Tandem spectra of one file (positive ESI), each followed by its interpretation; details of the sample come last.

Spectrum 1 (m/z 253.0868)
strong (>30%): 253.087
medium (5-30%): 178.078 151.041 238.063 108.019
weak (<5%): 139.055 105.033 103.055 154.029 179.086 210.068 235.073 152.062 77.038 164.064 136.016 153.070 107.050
Likely formula C16H12O3 ([M+H]+, ion C16H13O3+). Class: Flavonoids. Confidence 0.97. RT 230 s.

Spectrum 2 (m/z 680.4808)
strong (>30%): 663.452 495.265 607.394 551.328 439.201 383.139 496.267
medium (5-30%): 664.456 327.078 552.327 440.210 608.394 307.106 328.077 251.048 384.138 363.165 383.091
Ion formula C42H67NO4P+; adduct and structure open. Class: Organic phosphoric acids and derivatives. Confidence 0.94. RT 414 s.

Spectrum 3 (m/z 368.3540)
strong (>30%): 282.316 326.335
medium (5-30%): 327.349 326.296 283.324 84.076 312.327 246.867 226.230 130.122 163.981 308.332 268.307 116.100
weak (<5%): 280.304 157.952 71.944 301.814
Ion formula C23H46NO2+; adduct and structure open. Confidence 0.99. RT 344 s.

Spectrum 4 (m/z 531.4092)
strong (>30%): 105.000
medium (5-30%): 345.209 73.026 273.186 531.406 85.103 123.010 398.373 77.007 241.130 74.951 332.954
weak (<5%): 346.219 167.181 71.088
Likely formula C30H58O5S ([M+H]+, ion C30H59O5S+). Class: Carboxylic acids and derivatives. Confidence 0.97. RT 350 s.
Chance of each structure for C30H58O5S [M+H]+: Didodecyl 3,3'-sulphinylbispropionate, CCCCCCCCCCCCOC(=O)CC[S+]([O-])CCC(=O)OCCCCCCCCCCCC 0.44 | CCCCCCCCCCCCOC(=O)CCSCCC(=O)OCCCCCCC(O)CCCCC 0.04 | CCCCCCCCCCCCOC(=O)CCSCC(O)C(=O)OCCCCCCCCCCCC 0.03 | CCCCCCCCCCCCOC(=O)CCSCCC(=O)OCCCCCCCCCCCCO (in silico) 0.03 | other 0.46

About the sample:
Instrument: Maxis II HD Bruker q-TOF
Study design: A spectral library of natural product standards from the NIH NGC collection, analysed by untargeted LC-MS/MS in positive ionization mode. Each run is a pooled well of pure compounds from a 96-well plate, so there are no experimental groups to compare.
Run details: material: 7-methoxy-1-methyl-3,4-dihydro-2H-pyrido[3,4-b]indole; run type: standard
Study: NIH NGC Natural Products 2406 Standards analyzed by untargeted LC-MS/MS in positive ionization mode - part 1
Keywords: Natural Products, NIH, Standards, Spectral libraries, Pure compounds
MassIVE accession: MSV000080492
